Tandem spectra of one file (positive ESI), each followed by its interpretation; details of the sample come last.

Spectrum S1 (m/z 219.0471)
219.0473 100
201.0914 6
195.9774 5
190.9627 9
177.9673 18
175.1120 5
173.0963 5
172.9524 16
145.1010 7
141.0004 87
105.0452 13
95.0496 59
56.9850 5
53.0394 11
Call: Diphenylsulfone, O=S(=O)(c1ccccc1)c1ccccc1 or a close isomer (C12H10O2S, [M+H]+). Likely class: Benzene and substituted derivatives. Retention 4 s.
Assigned peaks: 53.0394 C4H5+; 95.0496 C6H7O+; 141.0004 C6H5O2S+ (C6H6 lost); 219.0473 C12H11O2S+ precursor
Ranked candidates for C12H10O2S [M+H]+: Diphenylsulfone, O=S(=O)(c1ccccc1)c1ccccc1, p=0.47; other, p=0.53

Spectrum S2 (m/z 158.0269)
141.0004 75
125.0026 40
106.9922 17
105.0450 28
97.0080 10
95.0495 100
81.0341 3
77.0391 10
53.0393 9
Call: Composition C6H8NO2S+; not identified further. Likely class: Benzene and substituted derivatives. Retention 19 s.
Assigned peaks: 53.0393 C4H5+; 77.0391 C6H5+ (H3NO2S lost); 95.0495 C6H7O+ (HNOS lost); 141.0004 C6H5O2S+ (NH3 lost)

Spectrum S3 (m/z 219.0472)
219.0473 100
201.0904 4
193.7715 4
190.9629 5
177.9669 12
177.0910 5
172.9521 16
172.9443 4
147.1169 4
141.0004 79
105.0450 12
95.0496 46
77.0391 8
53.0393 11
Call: Diphenylsulfone, O=S(=O)(c1ccccc1)c1ccccc1 or a close isomer (C12H10O2S, [M+H]+). Likely class: Benzene and substituted derivatives. Retention 24 s.
Assigned peaks: 53.0393 C4H5+; 77.0391 C6H5+; 95.0496 C6H7O+; 141.0004 C6H5O2S+ (C6H6 lost); 219.0473 C12H11O2S+ precursor
Ranked candidates for C12H10O2S [M+H]+: Diphenylsulfone, O=S(=O)(c1ccccc1)c1ccccc1, p=0.46; other, p=0.54

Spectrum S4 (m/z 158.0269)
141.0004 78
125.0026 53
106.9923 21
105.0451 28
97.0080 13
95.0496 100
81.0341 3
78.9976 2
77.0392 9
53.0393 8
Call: Composition C6H8NO2S+; not identified further. Likely class: Benzene and substituted derivatives. Retention 44 s.
Assigned peaks: 53.0393 C4H5+; 77.0392 C6H5+ (H3NO2S lost); 95.0496 C6H7O+ (HNOS lost); 141.0004 C6H5O2S+ (NH3 lost)

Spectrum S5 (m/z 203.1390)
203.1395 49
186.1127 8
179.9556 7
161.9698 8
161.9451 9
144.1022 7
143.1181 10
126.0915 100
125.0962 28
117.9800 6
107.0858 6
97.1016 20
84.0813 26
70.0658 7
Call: Composition C9H19N2O3+; not identified further. Retention 46 s.
Assigned peaks: 70.0658 C4H8N+; 84.0813 C5H10N+; 97.1016 C7H13+; 107.0858 C8H11+ (CH8N2O3 lost); 125.0962 C8H13O+ (CH6N2O2 lost); 126.0915 C7H12NO+ (C2H7NO2 lost); 143.1181 C7H15N2O+ (C2H4O2 lost); 144.1022 C7H14NO2+ (C2H5NO lost); 186.1127 C9H16NO3+ (NH3 lost); 203.1395 C9H19N2O3+ precursor

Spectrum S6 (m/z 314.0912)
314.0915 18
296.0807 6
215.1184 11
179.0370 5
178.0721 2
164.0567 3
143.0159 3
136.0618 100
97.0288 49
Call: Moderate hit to 5'-Deoxy-5'-(methylsulfinyl)adenosine, CS(=O)CC1OC(n2cnc3c(N)ncnc32)C(O)C1O; C11H15N5O4S as [M+H]+. The formula is firmer than the structure. Compound class: Nucleosides, nucleotides, and analogues > 5'-deoxyribonucleosides. Retention 52 s.
Assigned peaks: 97.0288 C5H5O2+; 136.0618 C5H6N5+; 143.0159 C6H7O2S+; 164.0567 C6H6N5O+; 178.0721 C7H8N5O+; 314.0915 C11H16N5O4S+ precursor

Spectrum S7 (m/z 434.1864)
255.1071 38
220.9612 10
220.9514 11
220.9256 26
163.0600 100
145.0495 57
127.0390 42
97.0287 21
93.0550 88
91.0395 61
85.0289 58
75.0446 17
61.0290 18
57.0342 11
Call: C15H32NO13+; most likely C15H28O13 as [M+NH4]+. No structure assigned. Likely class: Glycerolipids. Retention 53 s.
Assigned peaks: 57.0342 C3H5O+; 61.0290 C2H5O2+; 75.0446 C3H7O2+; 85.0289 C4H5O2+; 91.0395 C3H7O3+; 93.0550 C3H9O3+; 97.0287 C5H5O2+; 127.0390 C6H7O3+; 145.0495 C6H9O4+; 163.0600 C6H11O5+; 255.1071 C9H19O8+
Ranked candidates for C15H28O13 [M+NH4]+: OCC(O)COC1OC(COC2OC(CO)C(O)C(O)C2O)C(O)C(O)C1O, p=0.09; OCC1OC(OCC(O)COC2OC(CO)C(O)C(O)C2O)C(O)C(O)C1O, p=0.05; 2-(D-glucopyranosyloxy)-3-hydroxypropyl D-galactopyranoside, OCC(COC1OC(CO)C(O)C(O)C1O)OC1OC(CO)C(O)C(O)C1O, p=0.04; other, p=0.82

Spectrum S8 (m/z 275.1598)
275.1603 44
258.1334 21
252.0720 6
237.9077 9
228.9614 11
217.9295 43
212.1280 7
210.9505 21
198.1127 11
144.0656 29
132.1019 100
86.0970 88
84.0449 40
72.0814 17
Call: C12H23N2O5+; most likely C12H22N2O5 as [M+H]+. No structure assigned. Likely class: Carboxylic acids and derivatives. Retention 59 s.
Assigned peaks: 72.0814 C4H10N+; 84.0449 C4H6NO+; 86.0970 C5H12N+; 132.1019 C6H14NO2+; 144.0656 C6H10NO3+; 198.1127 C10H16NO3+ (C2H7NO2 lost); 212.1280 C11H18NO3+ (CH5NO2 lost); 258.1334 C12H20NO5+ (NH3 lost); 275.1603 C12H23N2O5+ precursor
Ranked candidates for C12H22N2O5 [M+H]+: COC(=O)C(N)CCC(=O)NC(CC(C)C)C(=O)O (in silico), p=0.08; CCC(C)C(NC(=O)CCC(N)C(=O)OC)C(=O)O (in silico), p=0.03; other, p=0.89

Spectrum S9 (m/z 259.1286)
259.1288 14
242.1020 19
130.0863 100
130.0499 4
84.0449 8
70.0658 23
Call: C11H19N2O5+; most likely C11H18N2O5 as [M+H]+. No structure assigned. Likely class: Carboxylic acids and derivatives. Retention 109 s.
Assigned peaks: 70.0658 C4H8N+; 84.0449 C4H6NO+; 130.0863 C6H12NO2+; 242.1020 C11H16NO5+ (NH3 lost); 259.1288 C11H19N2O5+ precursor
Ranked candidates for C11H18N2O5 [M+H]+: COC(=O)C1CCCN1C(=O)CCC(N)C(=O)O (in silico), p=0.14; other, p=0.86

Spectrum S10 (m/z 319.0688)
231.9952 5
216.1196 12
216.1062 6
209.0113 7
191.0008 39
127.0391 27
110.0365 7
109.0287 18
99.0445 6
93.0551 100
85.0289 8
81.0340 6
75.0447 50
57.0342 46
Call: C9H19O10S+; most likely C9H18O10S as [M+H]+. No structure assigned. Likely class: Glycerolipids. Retention 113 s.
Assigned peaks: 57.0342 C3H5O+; 75.0447 C3H7O2+; 81.0340 C5H5O+; 85.0289 C4H5O2+; 93.0551 C3H9O3+; 99.0445 C5H7O2+; 109.0287 C6H5O2+; 127.0391 C6H7O3+; 191.0008 C6H7O5S+; 209.0113 C6H9O6S+
Ranked candidates for C9H18O10S [M+H]+: O=S(=O)(O)CC1OC(OCC(O)CO)C(O)C(O)C1O, p=0.48; O=S(=O)(O)CC1OC(OC(CO)CO)C(O)C(O)C1O, p=0.12; other, p=0.40

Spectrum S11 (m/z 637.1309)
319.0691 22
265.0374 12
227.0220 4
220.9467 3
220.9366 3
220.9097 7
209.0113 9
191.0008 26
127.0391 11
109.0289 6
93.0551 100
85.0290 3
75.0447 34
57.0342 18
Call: Composition C18H37O20S2+; not identified further. Likely class: Glycerolipids. Retention 115 s.
Assigned peaks: 57.0342 C3H5O+; 75.0447 C3H7O2+; 93.0551 C3H9O3+; 109.0289 C6H5O2+; 127.0391 C6H7O3+; 191.0008 C6H7O5S+; 209.0113 C6H9O6S+; 227.0220 C6H11O7S+; 265.0374 C9H13O7S+; 319.0691 C9H19O10S+
Ranked candidates for C9H18O10S [2M+H]+: O=S(=O)(O)CC1OC(OCC(O)CO)C(O)C(O)C1O, p=0.30; O=S(=O)(O)CC1OC(OC(CO)CO)C(O)C(O)C1O, p=0.13; other, p=0.57

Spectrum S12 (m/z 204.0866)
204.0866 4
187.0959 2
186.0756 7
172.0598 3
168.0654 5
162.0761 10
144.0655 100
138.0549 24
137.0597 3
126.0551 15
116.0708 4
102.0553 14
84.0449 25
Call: Composition C8H14NO5+; not identified further. Retention 124 s.
Assigned peaks: 84.0449 C4H6NO+; 102.0553 C4H8NO2+; 126.0551 C6H8NO2+ (C2H6O3 lost); 138.0549 C7H8NO2+ (CH6O3 lost); 144.0655 C6H10NO3+ (C2H4O2 lost); 162.0761 C6H12NO4+ (C2H2O lost); 168.0654 C8H10NO3+ (2 H2O lost); 186.0756 C8H12NO4+ (H2O lost); 204.0866 C8H14NO5+ precursor

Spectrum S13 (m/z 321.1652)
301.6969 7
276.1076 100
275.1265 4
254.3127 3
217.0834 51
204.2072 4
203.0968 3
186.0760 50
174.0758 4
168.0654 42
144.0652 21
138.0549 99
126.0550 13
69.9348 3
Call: Composition C13H25N2O7+; not identified further. Likely class: Organooxygen compounds. Retention 125 s.
Assigned peaks: 126.0550 C6H8NO2+; 138.0549 C7H8NO2+; 144.0652 C6H10NO3+; 168.0654 C8H10NO3+; 174.0758 C7H12NO4+; 186.0760 C8H12NO4+; 276.1076 C11H18NO7+ (C2H7N lost)

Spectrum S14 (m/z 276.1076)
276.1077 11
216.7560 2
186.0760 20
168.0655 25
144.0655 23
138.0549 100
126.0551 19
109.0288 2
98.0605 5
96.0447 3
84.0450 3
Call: Composition C11H18NO7+; not identified further. Likely class: Organooxygen compounds. Retention 126 s.
Assigned peaks: 98.0605 C5H8NO+; 126.0551 C6H8NO2+; 138.0549 C7H8NO2+; 144.0655 C6H10NO3+; 168.0655 C8H10NO3+; 186.0760 C8H12NO4+ (C3H6O3 lost); 276.1077 C11H18NO7+ precursor

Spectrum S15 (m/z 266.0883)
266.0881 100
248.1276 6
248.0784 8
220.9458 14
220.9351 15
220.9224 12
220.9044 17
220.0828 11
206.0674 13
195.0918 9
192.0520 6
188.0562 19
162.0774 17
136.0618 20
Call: C10H12N5O4+; most likely C10H11N5O4 as [M+H]+. No structure assigned. Likely class: Carboxylic acids and derivatives. Retention 126 s.
Assigned peaks: 136.0618 C5H6N5+; 162.0774 C7H8N5+; 188.0562 C8H6N5O+ (C2H6O3 lost); 192.0520 C7H6N5O2+ (C3H6O2 lost); 206.0674 C8H8N5O2+ (C2H4O2 lost); 220.0828 C9H10N5O2+ (CH2O2 lost); 248.0784 C10H10N5O3+ (H2O lost); 266.0881 C10H12N5O4+ precursor

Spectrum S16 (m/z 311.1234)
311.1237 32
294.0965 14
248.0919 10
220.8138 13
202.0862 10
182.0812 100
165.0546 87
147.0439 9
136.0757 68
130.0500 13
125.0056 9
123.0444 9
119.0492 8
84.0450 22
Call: Neutral formula C14H18N2O6 ([M+H]+); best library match Glutamyltyrosine, SMILES NC(CCC(=O)NC(Cc1ccc(O)cc1)C(=O)O)C(=O)O. No standard was run, so an isomer is possible. Belongs to Organic acids and derivatives / Carboxylic acids and derivatives. Retention 127 s.
Assigned peaks: 84.0450 C4H6NO+; 119.0492 C8H7O+; 123.0444 C7H7O2+; 130.0500 C5H8NO3+ (*C(=O)CCC(N)C(=O)O); 136.0757 C8H10NO+ tyrosine immonium; 147.0439 C9H7O2+; 165.0546 C9H9O3+ (*C(Cc1ccc(O)cc1)C(=O)O); 182.0812 C9H12NO3+ (*NC(Cc1ccc(O)cc1)C(=O)O); 202.0862 C12H12NO2+; 248.0919 C13H14NO4+ (CH5NO2 lost); 311.1237 C14H19N2O6+ precursor

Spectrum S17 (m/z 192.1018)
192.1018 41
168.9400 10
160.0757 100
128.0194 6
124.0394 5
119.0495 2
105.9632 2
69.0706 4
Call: Composition C11H14NO2+; not identified further. Retention 134 s.
Assigned peaks: 124.0394 C6H6NO2+ (C5H8 lost); 160.0757 C10H10NO+ (CH4O lost); 192.1018 C11H14NO2+ precursor

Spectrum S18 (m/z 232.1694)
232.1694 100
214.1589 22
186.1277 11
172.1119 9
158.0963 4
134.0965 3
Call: C15H22NO+; most likely C15H21NO as [M+H]+. No structure assigned. Retention 135 s.
Assigned peaks: 134.0965 C9H12N+ (C6H10O lost); 158.0963 C11H12N+ (C4H10O lost); 172.1119 C12H14N+ (C3H8O lost); 186.1277 C13H16N+ (C2H6O lost); 214.1589 C15H20N+ (H2O lost); 232.1694 C15H22NO+ precursor

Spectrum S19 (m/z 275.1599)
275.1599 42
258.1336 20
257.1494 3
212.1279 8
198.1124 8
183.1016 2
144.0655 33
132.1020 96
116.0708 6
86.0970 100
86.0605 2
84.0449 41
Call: Level 3: related to the [M+H]+ ion of gamma-Glutamylleucine, CC(C)CC(NC(=O)CCC(N)C(=O)O)C(=O)O, with +CH2 (+14.0157 Da). Ion C12H23N2O5+, neutral C12H22N2O5. Likely change: one more CH2 (methylated form or homolog). Retention 136 s.
Assigned peaks: 84.0449 C4H6NO+; 86.0605 C4H8NO+; 86.0970 C5H12N+; 116.0708 C5H10NO2+; 132.1020 C6H14NO2+; 144.0655 C6H10NO3+; 183.1016 C10H15O3+ (C2H8N2O2 lost); 198.1124 C10H16NO3+ (C2H7NO2 lost); 212.1279 C11H18NO3+ (CH5NO2 lost); 257.1494 C12H21N2O4+ (H2O lost); 258.1336 C12H20NO5+ (NH3 lost); 275.1599 C12H23N2O5+ precursor

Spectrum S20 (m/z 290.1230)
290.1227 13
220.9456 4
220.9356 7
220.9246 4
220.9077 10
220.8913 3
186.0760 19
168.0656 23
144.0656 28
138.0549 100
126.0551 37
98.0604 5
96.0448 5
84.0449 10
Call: Composition C12H20NO7+; not identified further. Likely class: Organooxygen compounds. Retention 137 s.
Assigned peaks: 84.0449 C4H6NO+; 96.0448 C5H6NO+; 98.0604 C5H8NO+; 126.0551 C6H8NO2+; 138.0549 C7H8NO2+; 144.0656 C6H10NO3+; 168.0656 C8H10NO3+; 186.0760 C8H12NO4+; 290.1227 C12H20NO7+ precursor

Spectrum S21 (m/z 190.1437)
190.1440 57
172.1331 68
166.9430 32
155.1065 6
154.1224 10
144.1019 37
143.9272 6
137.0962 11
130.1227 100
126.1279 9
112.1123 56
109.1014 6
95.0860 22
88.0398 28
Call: C9H20NO3+; most likely C9H19NO3 as [M+H]+. No structure assigned. Likely class: Carboxylic acids and derivatives. Retention 138 s.
Assigned peaks: 88.0398 C3H6NO2+; 95.0860 C7H11+ (C2H9NO3 lost); 109.1014 C8H13+ (CH7NO3 lost); 112.1123 C7H14N+ (C2H6O3 lost); 126.1279 C8H16N+ (CH2O2 + H2O lost); 130.1227 C7H16NO+ (C2H4O2 lost); 137.0962 C9H13O+ (2 H2O + NH3 lost); 144.1019 C7H14NO2+ (C2H6O lost); 154.1224 C9H16NO+ (2 H2O lost); 155.1065 C9H15O2+ (H2O + NH3 lost); 172.1331 C9H18NO2+ (H2O lost); 190.1440 C9H20NO3+ precursor
Ranked candidates for C9H19NO3 [M+H]+: CCCCCC(O)C(N)CC(=O)O (in silico), p=0.12; other, p=0.88

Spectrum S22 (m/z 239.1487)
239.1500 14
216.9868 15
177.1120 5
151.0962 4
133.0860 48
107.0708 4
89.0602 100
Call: Composition C10H23O6+; not identified further. Likely class: Organooxygen compounds. May be an in-source fragment. Retention 141 s.
Assigned peaks: 89.0602 C4H9O2+; 107.0708 C4H11O3+; 133.0860 C6H13O3+; 151.0962 C6H15O4+ (C4H8O2 lost); 177.1120 C8H17O4+ (C2H6O2 lost); 239.1500 C10H23O6+ precursor

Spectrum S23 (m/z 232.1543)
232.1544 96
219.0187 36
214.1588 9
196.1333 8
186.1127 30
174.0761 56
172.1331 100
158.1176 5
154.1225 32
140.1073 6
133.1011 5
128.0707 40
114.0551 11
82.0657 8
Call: Composition C11H22NO4+; not identified further. Likely class: Carboxylic acids and derivatives. Retention 146 s.
Assigned peaks: 82.0657 C5H8N+; 114.0551 C5H8NO2+; 128.0707 C6H10NO2+; 133.1011 C10H13+ (CH9NO4 lost); 140.1073 C8H14NO+ (C3H8O3 lost); 154.1225 C9H16NO+ (C2H6O3 lost); 158.1176 C8H16NO2+ (C3H6O2 lost); 172.1331 C9H18NO2+ (C2H4O2 lost); 174.0761 C7H12NO4+ (C4H10 lost); 186.1127 C9H16NO3+ (C2H6O lost); 196.1333 C11H18NO2+ (2 H2O lost); 232.1544 C11H22NO4+ precursor

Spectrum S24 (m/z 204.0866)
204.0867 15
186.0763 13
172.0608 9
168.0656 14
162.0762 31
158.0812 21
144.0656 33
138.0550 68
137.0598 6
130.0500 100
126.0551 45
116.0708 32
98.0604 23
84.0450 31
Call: C8H14NO5+; most likely C8H13NO5 as [M+H]+. No structure assigned. Likely class: Carboxylic acids and derivatives. Retention 146 s.
Assigned peaks: 84.0450 C4H6NO+; 98.0604 C5H8NO+; 116.0708 C5H10NO2+ (C3H4O3 lost); 126.0551 C6H8NO2+ (C2H6O3 lost); 130.0500 C5H8NO3+ (C3H6O2 lost); 138.0550 C7H8NO2+ (CH6O3 lost); 144.0656 C6H10NO3+ (C2H4O2 lost); 158.0812 C7H12NO3+ (CH2O2 lost); 162.0762 C6H12NO4+ (C2H2O lost); 168.0656 C8H10NO3+ (2 H2O lost); 172.0608 C7H10NO4+ (CH4O lost); 186.0763 C8H12NO4+ (H2O lost); 204.0867 C8H14NO5+ precursor
Ranked candidates for C8H13NO5 [M+H]+: N2-Acetyl-aminoadipate, CC(=O)NC(CCCC(=O)O)C(=O)O, p=0.10; 2-acetamido-5-methoxy-5-oxopentanoic acid, COC(=O)CCC(NC(C)=O)C(=O)O (in silico), p=0.05; other, p=0.85

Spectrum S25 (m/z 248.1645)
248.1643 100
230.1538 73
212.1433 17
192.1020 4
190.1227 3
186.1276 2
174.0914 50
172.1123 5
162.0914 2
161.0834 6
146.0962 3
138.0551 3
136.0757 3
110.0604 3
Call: C15H22NO2+; most likely C15H21NO2 as [M+H]+. No structure assigned. Retention 147 s.
Assigned peaks: 110.0604 C6H8NO+; 136.0757 C8H10NO+; 138.0551 C7H8NO2+; 146.0962 C10H12N+; 172.1123 C12H14N+ (C3H8O2 lost); 174.0914 C11H12NO+ (C4H10O lost); 190.1227 C12H16NO+ (C3H6O lost); 192.1020 C11H14NO2+ (C4H8 lost); 212.1433 C15H18N+ (2 H2O lost); 230.1538 C15H20NO+ (H2O lost); 248.1643 C15H22NO2+ precursor
Ranked candidates for C15H21NO2 [M+H]+: Cc1cccc(C(=O)C2CC(C)(C)OC2(C)C)n1, p=0.05; Cc1ccnc(C(=O)C2CC(C)(C)OC2(C)C)c1, p=0.05; other, p=0.90

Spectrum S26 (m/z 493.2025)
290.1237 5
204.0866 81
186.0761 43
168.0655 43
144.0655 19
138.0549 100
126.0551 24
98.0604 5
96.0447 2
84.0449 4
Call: C20H33N2O12+; most likely C20H32N2O12 as [M+H]+. No structure assigned. Likely class: Organooxygen compounds. Retention 148 s.
Assigned peaks: 84.0449 C4H6NO+; 98.0604 C5H8NO+; 126.0551 C6H8NO2+; 138.0549 C7H8NO2+; 144.0655 C6H10NO3+; 168.0655 C8H10NO3+; 186.0761 C8H12NO4+; 204.0866 C8H14NO5+; 290.1237 C12H20NO7+

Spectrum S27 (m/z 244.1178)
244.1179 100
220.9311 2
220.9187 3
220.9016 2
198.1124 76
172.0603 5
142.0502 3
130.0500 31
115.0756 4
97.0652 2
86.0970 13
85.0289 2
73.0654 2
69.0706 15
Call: Composition C11H18NO5+; not identified further. Likely class: Carboxylic acids and derivatives. Retention 148 s.
Assigned peaks: 69.0706 C5H9+; 86.0970 C5H12N+; 115.0756 C6H11O2+; 130.0500 C5H8NO3+; 142.0502 C6H8NO3+; 172.0603 C7H10NO4+ (C4H8O lost); 198.1124 C10H16NO3+ (CH2O2 lost); 244.1179 C11H18NO5+ precursor

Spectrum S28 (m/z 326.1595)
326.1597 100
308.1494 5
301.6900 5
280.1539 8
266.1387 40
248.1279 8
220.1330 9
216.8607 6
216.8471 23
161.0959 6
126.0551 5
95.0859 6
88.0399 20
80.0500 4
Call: C16H24NO6+; most likely C16H23NO6 as [M+H]+. No structure assigned. Likely class: Carboxylic acids and derivatives. Retention 150 s.
Assigned peaks: 80.0500 C5H6N+; 88.0399 C3H6NO2+; 95.0859 C7H11+; 126.0551 C6H8NO2+; 161.0959 C11H13O+; 220.1330 C13H18NO2+; 248.1279 C14H18NO3+ (C2H6O3 lost); 266.1387 C14H20NO4+ (C2H4O2 lost); 280.1539 C15H22NO4+ (CH2O2 lost); 308.1494 C16H22NO5+ (H2O lost); 326.1597 C16H24NO6+ precursor

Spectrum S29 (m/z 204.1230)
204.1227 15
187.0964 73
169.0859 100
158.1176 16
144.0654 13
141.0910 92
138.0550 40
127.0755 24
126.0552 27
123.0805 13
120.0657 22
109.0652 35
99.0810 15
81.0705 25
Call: Composition C9H18NO4+; not identified further. Retention 151 s.
Assigned peaks: 81.0705 C6H9+; 99.0810 C6H11O+; 109.0652 C7H9O+ (C2H9NO3 lost); 123.0805 C8H11O+ (CH7NO3 lost); 127.0755 C7H11O2+ (C2H7NO2 lost); 141.0910 C8H13O2+ (CH5NO2 lost); 158.1176 C8H16NO2+ (CH2O2 lost); 169.0859 C9H13O3+ (H2O + NH3 lost); 187.0964 C9H15O4+ (NH3 lost); 204.1227 C9H18NO4+ precursor

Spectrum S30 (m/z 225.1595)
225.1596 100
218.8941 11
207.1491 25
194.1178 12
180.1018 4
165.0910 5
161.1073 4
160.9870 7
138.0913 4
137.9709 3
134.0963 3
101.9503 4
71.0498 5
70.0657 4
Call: Composition C12H21N2O2+; not identified further. Retention 151 s.
Assigned peaks: 70.0657 C4H8N+; 71.0498 C4H7O+; 134.0963 C9H12N+ (C3H9NO2 lost); 138.0913 C8H12NO+ (C4H9NO lost); 161.1073 C10H13N2+ (C2H8O2 lost); 165.0910 C10H13O2+ (C2H8N2 lost); 180.1018 C10H14NO2+ (C2H7N lost); 194.1178 C11H16NO2+ (CH5N lost); 207.1491 C12H19N2O+ (H2O lost); 225.1596 C12H21N2O2+ precursor

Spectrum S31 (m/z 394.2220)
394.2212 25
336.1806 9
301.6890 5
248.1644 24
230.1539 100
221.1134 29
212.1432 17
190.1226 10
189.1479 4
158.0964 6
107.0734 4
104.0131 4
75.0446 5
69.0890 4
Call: Composition C21H32NO6+; not identified further. Retention 153 s.
Assigned peaks: 75.0446 C3H7O2+; 158.0964 C11H12N+; 189.1479 C10H21O3+; 190.1226 C12H16NO+; 212.1432 C15H18N+; 230.1539 C15H20NO+; 248.1644 C15H22NO2+; 336.1806 C18H26NO5+ (C3H6O lost); 394.2212 C21H32NO6+ precursor

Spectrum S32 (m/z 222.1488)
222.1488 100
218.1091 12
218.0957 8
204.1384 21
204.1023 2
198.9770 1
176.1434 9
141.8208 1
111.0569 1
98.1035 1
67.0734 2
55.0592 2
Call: Composition C13H20NO2+; not identified further. Retention 153 s.
Assigned peaks: 176.1434 C12H18N+ (CH2O2 lost); 204.1384 C13H18NO+ (H2O lost); 222.1488 C13H20NO2+ precursor

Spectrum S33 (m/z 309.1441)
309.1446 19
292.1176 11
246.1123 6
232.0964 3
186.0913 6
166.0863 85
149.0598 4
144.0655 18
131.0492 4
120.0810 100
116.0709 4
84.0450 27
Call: C15H21N2O5+; most likely C15H20N2O5 as [M+H]+. No structure assigned. Likely class: Carboxylic acids and derivatives. Retention 154 s.
Assigned peaks: 84.0450 C4H6NO+; 116.0709 C5H10NO2+; 120.0810 C8H10N+; 131.0492 C9H7O+; 144.0655 C6H10NO3+; 166.0863 C9H12NO2+; 186.0913 C12H12NO+; 246.1123 C14H16NO3+ (CH5NO2 lost); 292.1176 C15H18NO5+ (NH3 lost); 309.1446 C15H21N2O5+ precursor
Ranked candidates for C15H20N2O5 [M+H]+: COC(=O)C(N)CCC(=O)NC(Cc1ccccc1)C(=O)O (in silico), p=0.16; other, p=0.84

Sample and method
Organism listed for the study: Synechococcus and Environmental
Instrument: Q-Exactive HF
Preparation in this study: DOM extracted on PPL solid phase; LC-MS/MS on Q-Exactive HF in positive mode, data-dependent MS2.
Method: Q-Exactive HF, positive mode, MS2
Study: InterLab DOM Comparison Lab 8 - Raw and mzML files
